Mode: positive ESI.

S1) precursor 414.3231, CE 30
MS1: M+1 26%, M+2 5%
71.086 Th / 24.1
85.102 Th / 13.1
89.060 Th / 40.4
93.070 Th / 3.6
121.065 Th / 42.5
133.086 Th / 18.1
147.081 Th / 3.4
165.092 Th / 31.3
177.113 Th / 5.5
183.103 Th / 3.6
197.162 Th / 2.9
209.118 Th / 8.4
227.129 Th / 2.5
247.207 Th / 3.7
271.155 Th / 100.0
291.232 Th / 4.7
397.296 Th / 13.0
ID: Composition C23H44NO5+; not identified further. RT = 1.6 min.
Peak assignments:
397.296 = C23H41O5+ (loss of NH3)
271.155 = C14H23O5+ (loss of C9H21N)
209.118 = C12H17O3+
165.092 = C10H13O2+
121.065 = C8H9O+
85.102 = C6H13+
71.086 = C5H11+

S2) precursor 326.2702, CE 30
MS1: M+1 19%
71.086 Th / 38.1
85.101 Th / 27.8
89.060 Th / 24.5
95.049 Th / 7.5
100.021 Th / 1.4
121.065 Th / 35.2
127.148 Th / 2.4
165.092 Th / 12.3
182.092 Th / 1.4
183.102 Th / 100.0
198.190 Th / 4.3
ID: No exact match. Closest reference: MG 18:3 ([M+NH4]+ 370.2952), shifted by -44.0262 (-C2H4O). Ion C19H36NO3+, neutral C19H32O3. Treat the relationship as a lead only. RT = 1.6 min.
Peak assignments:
183.102 = C10H15O3+ (loss of C9H21N)
165.092 = C10H13O2+ (loss of C9H23NO)
121.065 = C8H9O+
95.049 = C6H7O+
85.101 = C6H13+
71.086 = C5H11+

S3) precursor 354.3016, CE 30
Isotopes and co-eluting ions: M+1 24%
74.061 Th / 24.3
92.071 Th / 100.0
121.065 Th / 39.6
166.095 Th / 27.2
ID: Composition C21H40NO3+; not identified further. RT = 1.6 min.
Possible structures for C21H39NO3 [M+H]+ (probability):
N-(2,3-dihydroxypropyl)octadeca-9,12-dienamide, CCCCCC=CCC=CCCCCCCCC(=O)NCC(O)CO, p=0.33
none of these, p=0.67
Peak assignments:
121.065 = C8H9O+
92.071 = C3H10NO2+
74.061 = C3H8NO+

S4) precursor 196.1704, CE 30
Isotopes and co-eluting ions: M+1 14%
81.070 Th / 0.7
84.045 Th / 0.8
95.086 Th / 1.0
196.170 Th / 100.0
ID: Composition C12H22NO+; not identified further. RT = 1.6 min.
Peak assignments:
196.170 = C12H22NO+ (precursor)
95.086 = C7H11+ (loss of C5H11NO)
84.045 = C4H6NO+ (loss of C8H16)
81.070 = C6H9+ (loss of C6H13NO)

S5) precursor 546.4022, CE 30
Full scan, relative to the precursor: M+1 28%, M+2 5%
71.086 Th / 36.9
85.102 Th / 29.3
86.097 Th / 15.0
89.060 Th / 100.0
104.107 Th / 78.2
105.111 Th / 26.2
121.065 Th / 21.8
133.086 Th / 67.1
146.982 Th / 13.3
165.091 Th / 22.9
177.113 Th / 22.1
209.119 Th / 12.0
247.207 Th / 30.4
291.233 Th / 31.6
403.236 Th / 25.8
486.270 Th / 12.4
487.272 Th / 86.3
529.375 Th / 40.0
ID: Composition C29H56NO8+; not identified further. RT = 1.6 min.
Peak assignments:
529.375 = C29H53O8+ (loss of NH3)
291.233 = C19H31O2+
247.207 = C17H27O+
165.091 = C10H13O2+
121.065 = C8H9O+
85.102 = C6H13+
71.086 = C5H11+

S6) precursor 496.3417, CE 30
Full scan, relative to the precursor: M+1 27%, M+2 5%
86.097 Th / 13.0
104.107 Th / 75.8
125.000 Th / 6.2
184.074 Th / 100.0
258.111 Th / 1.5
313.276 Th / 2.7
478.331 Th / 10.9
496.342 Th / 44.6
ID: Level 3: LPC 16:0 | C24H50NO7P | [M+H]+. RT = 1.6 min.
Peak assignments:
496.342 = C24H51NO7P+ (precursor)
478.331 = C24H49NO6P+ (loss of H2O)
184.074 = C5H15NO4P+
125.000 = C2H6O4P+
104.107 = C5H14NO+
86.097 = C5H12N+

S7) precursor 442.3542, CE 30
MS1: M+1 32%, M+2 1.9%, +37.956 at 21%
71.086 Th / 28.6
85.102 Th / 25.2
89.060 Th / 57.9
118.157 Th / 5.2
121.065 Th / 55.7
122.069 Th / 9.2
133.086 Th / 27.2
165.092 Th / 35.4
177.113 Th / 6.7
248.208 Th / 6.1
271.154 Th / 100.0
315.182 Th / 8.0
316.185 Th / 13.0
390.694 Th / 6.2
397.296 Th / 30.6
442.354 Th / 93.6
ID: Composition C25H48NO5+; not identified further. RT = 1.6 min.
Peak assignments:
442.354 = C25H48NO5+ (precursor)
397.296 = C23H41O5+ (loss of C2H7N)
271.154 = C14H23O5+ (loss of C11H25N)
165.092 = C10H13O2+
121.065 = C8H9O+
85.102 = C6H13+
71.086 = C5H11+

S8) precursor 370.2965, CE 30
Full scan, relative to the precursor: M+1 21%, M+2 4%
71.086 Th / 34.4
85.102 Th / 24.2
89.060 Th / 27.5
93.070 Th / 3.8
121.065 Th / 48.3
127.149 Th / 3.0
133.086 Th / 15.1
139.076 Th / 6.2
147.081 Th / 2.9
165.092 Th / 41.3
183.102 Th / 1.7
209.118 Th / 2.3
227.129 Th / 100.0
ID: C21H40NO4+; most likely C21H36O4 as [M+NH4]+. No structure assigned. Likely class: Phenol ethers. RT = 1.6 min.
Possible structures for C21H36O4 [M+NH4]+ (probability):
CCCCCCC(C)(C)c1ccc(OCCOCCOCCO)cc1, p=0.29
none of these, p=0.71
Peak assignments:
227.129 = C12H19O4+ (loss of C9H21N)
165.092 = C10H13O2+
139.076 = C8H11O2+
121.065 = C8H9O+
85.102 = C6H13+
71.086 = C5H11+

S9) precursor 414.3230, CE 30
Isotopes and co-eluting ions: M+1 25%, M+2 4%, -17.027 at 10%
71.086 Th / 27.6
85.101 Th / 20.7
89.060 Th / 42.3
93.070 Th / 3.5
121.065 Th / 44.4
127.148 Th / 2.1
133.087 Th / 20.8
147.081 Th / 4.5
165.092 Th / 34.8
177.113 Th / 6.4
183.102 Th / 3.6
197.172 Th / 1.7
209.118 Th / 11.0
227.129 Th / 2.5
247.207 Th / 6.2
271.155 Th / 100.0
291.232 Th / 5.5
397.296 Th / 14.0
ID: Composition C23H44NO5+; not identified further. RT = 1.6 min.
Peak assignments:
397.296 = C23H41O5+ (loss of NH3)
271.155 = C14H23O5+ (loss of C9H21N)
209.118 = C12H17O3+
165.092 = C10H13O2+
147.081 = C10H11O+
121.065 = C8H9O+
85.101 = C6H13+
71.086 = C5H11+

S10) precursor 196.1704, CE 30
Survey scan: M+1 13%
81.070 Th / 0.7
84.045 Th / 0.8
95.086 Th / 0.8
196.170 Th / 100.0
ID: Composition C12H22NO+; not identified further. RT = 1.6 min.
Peak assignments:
196.170 = C12H22NO+ (precursor)
95.086 = C7H11+ (loss of C5H11NO)
84.045 = C4H6NO+ (loss of C8H16)
81.070 = C6H9+ (loss of C6H13NO)

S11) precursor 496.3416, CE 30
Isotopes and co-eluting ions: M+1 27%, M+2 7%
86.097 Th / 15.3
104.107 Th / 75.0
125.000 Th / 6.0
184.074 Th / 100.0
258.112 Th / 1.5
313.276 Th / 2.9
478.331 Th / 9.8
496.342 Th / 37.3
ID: [M+H]+ of LPC 16:0, C24H50NO7P (rule-based lipid annotation). RT = 1.6 min.
Peak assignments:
496.342 = C24H51NO7P+ (precursor)
478.331 = C24H49NO6P+ (loss of H2O)
184.074 = C5H15NO4P+
125.000 = C2H6O4P+
104.107 = C5H14NO+
86.097 = C5H12N+

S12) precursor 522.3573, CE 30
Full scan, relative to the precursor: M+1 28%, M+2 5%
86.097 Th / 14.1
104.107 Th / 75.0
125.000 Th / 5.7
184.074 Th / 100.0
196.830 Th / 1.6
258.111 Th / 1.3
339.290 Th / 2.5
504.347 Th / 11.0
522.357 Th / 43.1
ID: Lipid: LPC 18:1 (C26H52NO7P, [M+H]+). RT = 1.6 min.
Peak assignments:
522.357 = C26H53NO7P+ (precursor)
504.347 = C26H51NO6P+ (loss of H2O)
184.074 = C5H15NO4P+
125.000 = C2H6O4P+
104.107 = C5H14NO+
86.097 = C5H12N+

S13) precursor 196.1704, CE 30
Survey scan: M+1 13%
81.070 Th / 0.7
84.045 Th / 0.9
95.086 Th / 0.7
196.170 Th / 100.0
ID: Composition C12H22NO+; not identified further. RT = 1.7 min.
Peak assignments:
196.170 = C12H22NO+ (precursor)
95.086 = C7H11+ (loss of C5H11NO)
84.045 = C4H6NO+ (loss of C8H16)
81.070 = C6H9+ (loss of C6H13NO)

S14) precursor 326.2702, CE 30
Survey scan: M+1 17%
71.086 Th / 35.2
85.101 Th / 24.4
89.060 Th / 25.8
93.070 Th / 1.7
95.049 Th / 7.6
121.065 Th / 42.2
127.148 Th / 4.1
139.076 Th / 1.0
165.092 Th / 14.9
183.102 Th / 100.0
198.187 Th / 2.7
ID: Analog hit: MG 18:3 | [M+NH4]+ | delta -44.0262 | -C2H4O. Likely C19H32O3, observed as [M+NH4]+. The link is tentative. RT = 1.7 min.
Peak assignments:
183.102 = C10H15O3+ (loss of C9H21N)
165.092 = C10H13O2+ (loss of C9H23NO)
139.076 = C8H11O2+ (loss of C11H25NO)
121.065 = C8H9O+
95.049 = C6H7O+
93.070 = C7H9+
85.101 = C6H13+
71.086 = C5H11+

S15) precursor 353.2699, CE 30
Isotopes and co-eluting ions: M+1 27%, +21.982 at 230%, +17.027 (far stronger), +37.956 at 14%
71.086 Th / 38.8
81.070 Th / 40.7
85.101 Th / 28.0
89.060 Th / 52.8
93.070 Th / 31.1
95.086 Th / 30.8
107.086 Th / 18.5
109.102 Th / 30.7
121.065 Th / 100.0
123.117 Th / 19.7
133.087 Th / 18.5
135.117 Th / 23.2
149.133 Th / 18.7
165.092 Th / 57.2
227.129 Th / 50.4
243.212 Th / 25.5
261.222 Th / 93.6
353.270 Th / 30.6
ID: C21H37O4+; most likely C21H36O4 as [M+H]+. No structure assigned. RT = 1.7 min.
Possible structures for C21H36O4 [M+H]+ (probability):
2-[2-[2-(4-nonylphenoxy)ethoxy]ethoxy]ethanol, CCCCCCCCCc1ccc(OCCOCCOCCO)cc1, p=0.20
none of these, p=0.80
Peak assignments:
353.270 = C21H37O4+ (precursor)
261.222 = C18H29O+ (loss of C3H8O3)
243.212 = C18H27+ (loss of C3H10O4)
227.129 = C12H19O4+ (loss of C9H18)
165.092 = C10H13O2+ (loss of C11H24O2)
149.133 = C11H17+
135.117 = C10H15+
123.117 = C9H15+
121.065 = C8H9O+
109.102 = C8H13+
107.086 = C8H11+
95.086 = C7H11+
93.070 = C7H9+
85.101 = C6H13+
81.070 = C6H9+
71.086 = C5H11+

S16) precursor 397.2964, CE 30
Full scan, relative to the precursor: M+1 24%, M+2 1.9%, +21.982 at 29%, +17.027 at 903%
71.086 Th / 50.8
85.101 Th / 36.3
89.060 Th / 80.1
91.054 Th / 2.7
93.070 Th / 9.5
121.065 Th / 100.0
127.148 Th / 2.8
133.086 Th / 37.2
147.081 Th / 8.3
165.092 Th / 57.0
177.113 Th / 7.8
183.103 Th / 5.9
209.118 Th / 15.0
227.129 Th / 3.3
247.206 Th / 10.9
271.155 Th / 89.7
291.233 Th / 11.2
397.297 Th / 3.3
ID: Composition C23H41O5+; not identified further. RT = 1.7 min.
Peak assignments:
397.297 = C23H41O5+ (precursor)
291.233 = C19H31O2+ (loss of C4H10O3)
271.155 = C14H23O5+ (loss of C9H18)
247.206 = C17H27O+ (loss of C6H14O4)
209.118 = C12H17O3+ (loss of C11H24O2)
183.103 = C10H15O3+
165.092 = C10H13O2+
147.081 = C10H11O+
121.065 = C8H9O+
93.070 = C7H9+
85.101 = C6H13+
71.086 = C5H11+

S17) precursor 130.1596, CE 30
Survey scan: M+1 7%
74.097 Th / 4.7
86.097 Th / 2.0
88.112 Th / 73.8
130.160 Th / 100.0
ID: Composition C8H20N+; not identified further. Likely class: Organonitrogen compounds. RT = 1.7 min.
Peak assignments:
130.160 = C8H20N+ (precursor)
88.112 = C5H14N+ (loss of C3H6)
74.097 = C4H12N+ (loss of C4H8)

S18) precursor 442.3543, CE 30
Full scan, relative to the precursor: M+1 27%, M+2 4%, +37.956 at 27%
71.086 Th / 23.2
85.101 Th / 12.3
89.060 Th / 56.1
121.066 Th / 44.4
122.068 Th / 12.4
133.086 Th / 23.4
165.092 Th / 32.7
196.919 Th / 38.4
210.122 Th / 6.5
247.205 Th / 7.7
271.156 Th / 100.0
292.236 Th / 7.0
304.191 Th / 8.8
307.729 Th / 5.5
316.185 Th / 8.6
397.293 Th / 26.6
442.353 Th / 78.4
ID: Composition C25H48NO5+; not identified further. RT = 1.7 min.
Peak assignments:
442.353 = C25H48NO5+ (precursor)
271.156 = C14H23O5+ (loss of C11H25N)
165.092 = C10H13O2+
121.066 = C8H9O+
85.101 = C6H13+
71.086 = C5H11+

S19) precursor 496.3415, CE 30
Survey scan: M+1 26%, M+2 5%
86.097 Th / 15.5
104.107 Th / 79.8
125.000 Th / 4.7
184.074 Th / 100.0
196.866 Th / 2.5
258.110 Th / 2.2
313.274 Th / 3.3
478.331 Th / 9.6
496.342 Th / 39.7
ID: [M+H]+ of LPC 16:0, C24H50NO7P (rule-based lipid annotation). RT = 1.7 min.
Peak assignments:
496.342 = C24H51NO7P+ (precursor)
478.331 = C24H49NO6P+ (loss of H2O)
184.074 = C5H15NO4P+
125.000 = C2H6O4P+
104.107 = C5H14NO+
86.097 = C5H12N+

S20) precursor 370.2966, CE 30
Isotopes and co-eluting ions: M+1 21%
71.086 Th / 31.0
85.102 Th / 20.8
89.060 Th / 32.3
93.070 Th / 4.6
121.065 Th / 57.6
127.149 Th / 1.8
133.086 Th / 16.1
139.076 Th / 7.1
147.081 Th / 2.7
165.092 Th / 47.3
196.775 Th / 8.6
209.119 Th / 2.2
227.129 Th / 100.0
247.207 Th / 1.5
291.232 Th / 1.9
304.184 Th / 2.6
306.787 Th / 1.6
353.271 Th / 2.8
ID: C21H40NO4+; most likely C21H36O4 as [M+NH4]+. No structure assigned. RT = 1.7 min.
Possible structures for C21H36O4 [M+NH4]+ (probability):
CCCCCCC(C)(C)c1ccc(OCCOCCOCCO)cc1, p=0.29
none of these, p=0.71
Peak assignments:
227.129 = C12H19O4+ (loss of C9H21N)
165.092 = C10H13O2+
139.076 = C8H11O2+
121.065 = C8H9O+
93.070 = C7H9+
85.102 = C6H13+
71.086 = C5H11+

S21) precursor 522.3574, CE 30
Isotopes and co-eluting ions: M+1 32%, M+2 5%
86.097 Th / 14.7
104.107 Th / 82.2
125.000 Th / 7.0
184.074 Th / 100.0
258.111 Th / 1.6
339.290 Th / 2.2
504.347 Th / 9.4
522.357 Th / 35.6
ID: LPC 18:1, C26H52NO7P, [M+H]+; lysophosphatidylcholine by its class-specific fragments. RT = 1.7 min.
Peak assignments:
522.357 = C26H53NO7P+ (precursor)
504.347 = C26H51NO6P+ (loss of H2O)
184.074 = C5H15NO4P+
125.000 = C2H6O4P+
104.107 = C5H14NO+
86.097 = C5H12N+

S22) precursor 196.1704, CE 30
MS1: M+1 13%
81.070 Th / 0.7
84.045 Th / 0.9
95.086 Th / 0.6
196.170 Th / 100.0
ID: Composition C12H22NO+; not identified further. RT = 1.7 min.
Peak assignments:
196.170 = C12H22NO+ (precursor)
95.086 = C7H11+ (loss of C5H11NO)
84.045 = C4H6NO+ (loss of C8H16)
81.070 = C6H9+ (loss of C6H13NO)

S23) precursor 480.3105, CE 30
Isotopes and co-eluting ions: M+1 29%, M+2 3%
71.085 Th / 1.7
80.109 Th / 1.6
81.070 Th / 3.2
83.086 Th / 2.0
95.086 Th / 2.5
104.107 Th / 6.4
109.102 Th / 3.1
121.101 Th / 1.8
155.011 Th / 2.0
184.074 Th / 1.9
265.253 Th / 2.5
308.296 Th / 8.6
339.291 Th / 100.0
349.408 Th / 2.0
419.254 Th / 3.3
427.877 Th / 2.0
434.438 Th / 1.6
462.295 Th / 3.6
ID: Composition C25H47KNO5+; not identified further. This ion alone may not settle the call. RT = 1.7 min.
Peak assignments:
339.291 = C21H39O3+ (loss of C4H8KNO2)
308.296 = C20H38NO+ (loss of C5H9KO4)
104.107 = C5H14NO+

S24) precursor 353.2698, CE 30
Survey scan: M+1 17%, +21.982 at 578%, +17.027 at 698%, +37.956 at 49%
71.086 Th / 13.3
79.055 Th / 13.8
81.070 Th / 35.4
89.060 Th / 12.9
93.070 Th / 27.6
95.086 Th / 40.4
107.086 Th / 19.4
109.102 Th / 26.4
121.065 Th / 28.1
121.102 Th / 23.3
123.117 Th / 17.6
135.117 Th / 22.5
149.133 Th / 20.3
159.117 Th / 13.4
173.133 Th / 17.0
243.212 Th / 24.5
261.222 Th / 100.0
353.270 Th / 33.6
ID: [M+H]+ of MG 18:3, C21H36O4. RT = 1.7 min.
Peak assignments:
353.270 = C21H37O4+ (precursor)
261.222 = C18H29O+ (loss of C3H8O3)
243.212 = C18H27+ (loss of C3H10O4)
173.133 = C13H17+ (loss of C8H20O4)
159.117 = C12H15+ (loss of C9H22O4)
149.133 = C11H17+
135.117 = C10H15+
123.117 = C9H15+
121.102 = C9H13+
121.065 = C8H9O+
109.102 = C8H13+
107.086 = C8H11+
95.086 = C7H11+
93.070 = C7H9+
81.070 = C6H9+
79.055 = C6H7+
71.086 = C5H11+

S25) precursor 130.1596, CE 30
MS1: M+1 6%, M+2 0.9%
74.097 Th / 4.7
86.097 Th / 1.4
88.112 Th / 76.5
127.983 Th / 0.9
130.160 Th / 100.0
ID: Composition C8H20N+; not identified further. Likely class: Organonitrogen compounds. RT = 1.7 min.
Peak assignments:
130.160 = C8H20N+ (precursor)
88.112 = C5H14N+ (loss of C3H6)
74.097 = C4H12N+ (loss of C4H8)

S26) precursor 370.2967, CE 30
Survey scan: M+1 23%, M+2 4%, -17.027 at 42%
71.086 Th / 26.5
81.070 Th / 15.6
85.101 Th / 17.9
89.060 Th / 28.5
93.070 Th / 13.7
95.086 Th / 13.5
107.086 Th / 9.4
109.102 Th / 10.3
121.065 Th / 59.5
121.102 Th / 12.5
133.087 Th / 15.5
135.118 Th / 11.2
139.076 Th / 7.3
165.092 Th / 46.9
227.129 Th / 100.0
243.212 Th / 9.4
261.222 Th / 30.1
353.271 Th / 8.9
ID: C21H40NO4+; most likely C21H36O4 as [M+NH4]+. No structure assigned. RT = 1.7 min.
Peak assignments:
261.222 = C18H29O+ (loss of C3H11NO3)
243.212 = C18H27+ (loss of C3H13NO4)
227.129 = C12H19O4+ (loss of C9H21N)
165.092 = C10H13O2+
139.076 = C8H11O2+
135.118 = C10H15+
121.102 = C9H13+
121.065 = C8H9O+
109.102 = C8H13+
107.086 = C8H11+
95.086 = C7H11+
93.070 = C7H9+
85.101 = C6H13+
81.070 = C6H9+
71.086 = C5H11+

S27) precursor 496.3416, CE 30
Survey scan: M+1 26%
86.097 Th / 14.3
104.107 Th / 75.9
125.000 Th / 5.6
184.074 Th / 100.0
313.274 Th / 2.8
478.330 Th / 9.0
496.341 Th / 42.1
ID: [M+H]+ of LPC 16:0, C24H50NO7P (rule-based lipid annotation). RT = 1.7 min.
Peak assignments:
496.341 = C24H51NO7P+ (precursor)
478.330 = C24H49NO6P+ (loss of H2O)
184.074 = C5H15NO4P+
125.000 = C2H6O4P+
104.107 = C5H14NO+
86.097 = C5H12N+

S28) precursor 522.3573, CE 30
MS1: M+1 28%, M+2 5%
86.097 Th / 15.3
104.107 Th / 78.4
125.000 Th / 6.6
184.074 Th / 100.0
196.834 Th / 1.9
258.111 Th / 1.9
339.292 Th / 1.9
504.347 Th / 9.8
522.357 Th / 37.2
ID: Fragments are those of a lysophosphatidylcholine. Mass fits LPC 18:1, C26H52NO7P, as [M+H]+. RT = 1.7 min.
Peak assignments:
522.357 = C26H53NO7P+ (precursor)
504.347 = C26H51NO6P+ (loss of H2O)
184.074 = C5H15NO4P+
125.000 = C2H6O4P+
104.107 = C5H14NO+
86.097 = C5H12N+

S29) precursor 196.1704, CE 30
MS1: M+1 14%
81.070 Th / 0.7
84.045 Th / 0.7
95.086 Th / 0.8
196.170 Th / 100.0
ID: Composition C12H22NO+; not identified further. RT = 1.7 min.
Peak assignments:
196.170 = C12H22NO+ (precursor)
95.086 = C7H11+ (loss of C5H11NO)
84.045 = C4H6NO+ (loss of C8H16)
81.070 = C6H9+ (loss of C6H13NO)

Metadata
Sample origin: Homo sapiens
Mass spectrometer: Thermo Q Exactive Plus Orbitrap
Method: CSH, positive mode
Time: time point 8
Material: jejunum lumen supernatant
Sample metadata: factor: Time point 8
Study: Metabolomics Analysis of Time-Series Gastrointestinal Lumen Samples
